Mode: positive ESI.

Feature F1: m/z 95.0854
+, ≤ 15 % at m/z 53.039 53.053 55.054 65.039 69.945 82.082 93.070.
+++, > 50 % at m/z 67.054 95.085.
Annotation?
Ion formula C7H11+; adduct and structure open. Possibly formed in the source. RT = 884 s.
Fragment ions: 53.039 C4H5+; 55.054 C4H7+; 65.039 C5H5+; 67.054 C5H7+; 95.085 C7H11+ precursor

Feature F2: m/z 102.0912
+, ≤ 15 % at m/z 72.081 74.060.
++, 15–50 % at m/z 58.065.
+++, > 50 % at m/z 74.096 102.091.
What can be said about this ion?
Ion formula C5H12NO+; adduct and structure open. RT = 878 s.
Fragment ions: 58.065 C3H8N+; 72.081 C4H10N+; 74.060 C3H8NO+; 74.096 C4H12N+; 102.091 C5H12NO+ precursor

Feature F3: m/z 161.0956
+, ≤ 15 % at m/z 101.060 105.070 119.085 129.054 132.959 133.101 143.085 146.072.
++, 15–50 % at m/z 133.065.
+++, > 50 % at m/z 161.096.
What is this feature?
Ion formula C11H13O+; adduct and structure open. RT = 876 s.
Fragment ions: 105.070 C8H9+; 119.085 C9H11+; 133.065 C9H9O+; 133.101 C10H13+; 143.085 C11H11+; 146.072 C10H10O+•; 161.096 C11H13O+ precursor

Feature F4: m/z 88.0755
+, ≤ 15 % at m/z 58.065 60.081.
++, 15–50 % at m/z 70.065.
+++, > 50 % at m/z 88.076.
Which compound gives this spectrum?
Ion C4H10NO+, likely [M+H]+ of C4H9NO; structure open. RT = 887 s.
Fragment ions: 58.065 C3H8N+; 60.081 C3H10N+; 70.065 C4H8N+; 88.076 C4H10NO+ precursor
Candidates for C4H9NO [M+H]+, with the chance of each: 2-(1-Aziridinyl)ethanol, OCCN1CC1: 35%; (1-methylaziridin-2-yl)methanol, CN1CC1CO: 9%; 3-aminobut-3-en-2-ol, C=C(N)C(C)O: 7%; something else: 49%

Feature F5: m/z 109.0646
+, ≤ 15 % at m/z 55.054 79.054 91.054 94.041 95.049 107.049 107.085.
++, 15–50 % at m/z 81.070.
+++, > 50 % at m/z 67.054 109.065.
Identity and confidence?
Ion formula C7H9O+; adduct and structure open. RT = 887 s.
Fragment ions: 55.054 C4H7+; 67.054 C5H7+; 79.054 C6H7+; 81.070 C6H9+; 91.054 C7H7+; 94.041 C6H6O+•; 95.049 C6H7O+; 109.065 C7H9O+ precursor

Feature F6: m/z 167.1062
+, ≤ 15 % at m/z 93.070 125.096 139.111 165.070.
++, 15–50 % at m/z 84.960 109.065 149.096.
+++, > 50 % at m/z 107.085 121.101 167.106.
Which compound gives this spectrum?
Ion formula C10H15O2+; adduct and structure open. RT = 879 s.
Fragment ions: 93.070 C7H9+; 107.085 C8H11+; 109.065 C7H9O+; 121.101 C9H13+; 125.096 C8H13O+; 139.111 C9H15O+; 149.096 C10H13O+; 167.106 C10H15O2+ precursor

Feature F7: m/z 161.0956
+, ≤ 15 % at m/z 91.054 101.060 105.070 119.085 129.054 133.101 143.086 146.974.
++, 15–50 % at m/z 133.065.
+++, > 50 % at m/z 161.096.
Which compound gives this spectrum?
Ion formula C11H13O+; adduct and structure open. RT = 887 s.
Fragment ions: 91.054 C7H7+; 105.070 C8H9+; 119.085 C9H11+; 133.065 C9H9O+; 133.101 C10H13+; 143.086 C11H11+; 161.096 C11H13O+ precursor

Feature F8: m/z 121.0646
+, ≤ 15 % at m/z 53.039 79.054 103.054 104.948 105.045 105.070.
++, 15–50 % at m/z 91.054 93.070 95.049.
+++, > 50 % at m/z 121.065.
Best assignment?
Ion formula C8H9O+; adduct and structure open. RT = 890 s.
Fragment ions: 53.039 C4H5+; 79.054 C6H7+; 91.054 C7H7+; 93.070 C7H9+; 95.049 C6H7O+; 103.054 C8H7+; 121.065 C8H9O+ precursor

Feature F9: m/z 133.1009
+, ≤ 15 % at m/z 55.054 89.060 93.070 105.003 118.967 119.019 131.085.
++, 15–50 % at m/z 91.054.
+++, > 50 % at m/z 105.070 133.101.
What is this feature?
Ion formula C10H13+; adduct and structure open. RT = 875 s.
Fragment ions: 91.054 C7H7+; 105.070 C8H9+; 133.101 C10H13+ precursor

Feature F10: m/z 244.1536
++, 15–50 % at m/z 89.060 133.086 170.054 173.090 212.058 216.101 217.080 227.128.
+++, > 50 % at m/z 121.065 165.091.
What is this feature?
Ion C12H22NO4+, likely [M+NH4]+ of C12H18O4; structure open. RT = 884 s.
Fragment ions: 89.060 C4H9O2+; 121.065 C8H9O+; 133.086 C6H13O3+; 165.091 C10H13O2+; 227.128 C12H19O4+
Candidates for C12H18O4 [M+NH4]+, with the chance of each: 2-[2-(2-phenoxyethoxy)ethoxy]ethanol, OCCOCCOCCOc1ccccc1: 62%; something else: 38%

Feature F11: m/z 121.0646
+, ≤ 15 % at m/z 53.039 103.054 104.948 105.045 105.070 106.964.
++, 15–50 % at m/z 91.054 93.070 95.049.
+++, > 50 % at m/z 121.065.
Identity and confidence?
Ion formula C8H9O+; adduct and structure open. RT = 879 s.
Fragment ions: 53.039 C4H5+; 91.054 C7H7+; 93.070 C7H9+; 95.049 C6H7O+; 103.054 C8H7+; 121.065 C8H9O+ precursor

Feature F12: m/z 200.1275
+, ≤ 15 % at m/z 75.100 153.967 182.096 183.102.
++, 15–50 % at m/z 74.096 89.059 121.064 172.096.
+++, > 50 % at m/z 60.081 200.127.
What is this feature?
Ion formula C10H18NO3+; adduct and structure open. RT = 889 s.
Fragment ions: 89.059 C4H9O2+; 121.064 C8H9O+; 172.096 C8H14NO3+; 183.102 C10H15O3+; 200.127 C10H18NO3+ precursor

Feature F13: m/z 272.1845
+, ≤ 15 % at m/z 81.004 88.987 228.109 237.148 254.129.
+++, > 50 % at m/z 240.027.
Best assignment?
No annotation. RT = 885 s

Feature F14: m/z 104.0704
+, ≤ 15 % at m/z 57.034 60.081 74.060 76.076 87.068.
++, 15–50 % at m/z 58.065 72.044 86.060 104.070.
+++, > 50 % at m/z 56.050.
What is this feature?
Ion formula C4H10NO2+; adduct and structure open. RT = 885 s.
Fragment ions: 56.050 C3H6N+; 58.065 C3H8N+; 60.081 C3H10N+; 72.044 C3H6NO+; 74.060 C3H8NO+; 76.076 C3H10NO+; 86.060 C4H8NO+; 104.070 C4H10NO2+ precursor

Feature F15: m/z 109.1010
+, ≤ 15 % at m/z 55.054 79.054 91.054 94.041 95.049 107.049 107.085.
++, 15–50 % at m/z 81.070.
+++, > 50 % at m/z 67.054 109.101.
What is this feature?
Ion formula C8H13+; adduct and structure open. RT = 886 s.
Fragment ions: 55.054 C4H7+; 67.054 C5H7+; 79.054 C6H7+; 81.070 C6H9+; 109.101 C8H13+ precursor

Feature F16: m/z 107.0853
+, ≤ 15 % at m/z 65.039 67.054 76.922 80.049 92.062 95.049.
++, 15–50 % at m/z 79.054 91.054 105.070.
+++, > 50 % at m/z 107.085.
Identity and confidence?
Ion formula C8H11+; adduct and structure open. RT = 889 s.
Fragment ions: 65.039 C5H5+; 79.054 C6H7+; 91.054 C7H7+; 107.085 C8H11+ precursor

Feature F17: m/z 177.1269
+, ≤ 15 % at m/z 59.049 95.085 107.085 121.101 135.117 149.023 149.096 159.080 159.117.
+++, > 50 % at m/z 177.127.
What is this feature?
Ion formula C12H17O+; adduct and structure open. RT = 884 s.
Fragment ions: 59.049 C3H7O+; 95.085 C7H11+; 107.085 C8H11+; 121.101 C9H13+; 135.117 C10H15+; 149.096 C10H13O+; 159.117 C12H15+; 177.127 C12H17O+ precursor

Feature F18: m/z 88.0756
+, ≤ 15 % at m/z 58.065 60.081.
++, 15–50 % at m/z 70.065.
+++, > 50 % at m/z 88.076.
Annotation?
Ion C4H10NO+, likely [M+H]+ of C4H9NO; structure open. RT = 876 s.
Fragment ions: 58.065 C3H8N+; 60.081 C3H10N+; 70.065 C4H8N+; 88.076 C4H10NO+ precursor
Candidates for C4H9NO [M+H]+, with the chance of each: 2-(1-Aziridinyl)ethanol, OCCN1CC1: 18%; (1-methylaziridin-2-yl)methanol, CN1CC1CO: 9%; 2-(methylamino)prop-2-en-1-ol, C=C(CO)NC: 7%; something else: 66%

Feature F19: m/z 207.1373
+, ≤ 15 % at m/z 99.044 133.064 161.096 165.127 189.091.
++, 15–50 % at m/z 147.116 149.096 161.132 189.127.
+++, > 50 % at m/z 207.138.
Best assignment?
Ion formula C13H19O2+; adduct and structure open. RT = 879 s.
Fragment ions: 99.044 C5H7O2+; 133.064 C9H9O+; 147.116 C11H15+; 149.096 C10H13O+; 161.096 C11H13O+; 161.132 C12H17+; 165.127 C11H17O+; 189.127 C13H17O+; 207.138 C13H19O2+ precursor
Candidates for C13H18O2 [M+H]+, with the chance of each: 3,5,5-trimethyl-4-[(E)-3-oxobut-1-enyl]cyclohex-3-en-1-one, CC(=O)C=CC1=C(C)CC(=O)CC1(C)C: 6%; 4-Oxo-b-ionone, CC(=O)C=CC1=C(C)C(=O)CCC1(C)C: 4%; something else: 90%

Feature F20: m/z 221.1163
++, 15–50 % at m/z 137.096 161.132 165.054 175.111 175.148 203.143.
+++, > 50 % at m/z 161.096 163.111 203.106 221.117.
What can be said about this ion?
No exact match. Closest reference: Eremofortin B, CC(C)=C1CC2(C)C(=CC1=O)C1OC1C(O)C2C ([M+H]+ 249.1485), shifted by -28.0313 (-C2H4). That gives C13H16O3 ([M+H]+). The scaffold is a hypothesis. RT = 885 s.
Fragment ions: 137.096 C9H13O+; 161.096 C11H13O+; 163.111 C11H15O+; 165.054 C9H9O3+; 175.111 C12H15O+; 203.106 C13H15O2+; 221.117 C13H17O3+ precursor

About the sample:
Mass spectrometer: Q Exactive HF
Study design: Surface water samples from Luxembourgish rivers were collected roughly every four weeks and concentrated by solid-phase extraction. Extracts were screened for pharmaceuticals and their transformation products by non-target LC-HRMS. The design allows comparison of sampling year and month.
This injection: material: river surface water; method: LC-HRMS Q Exactive HF, positive mode; setting: river, Luxembourg monitoring; extract: solid-phase extraction (HLB disk), acetonitrile/water 10:90
Title: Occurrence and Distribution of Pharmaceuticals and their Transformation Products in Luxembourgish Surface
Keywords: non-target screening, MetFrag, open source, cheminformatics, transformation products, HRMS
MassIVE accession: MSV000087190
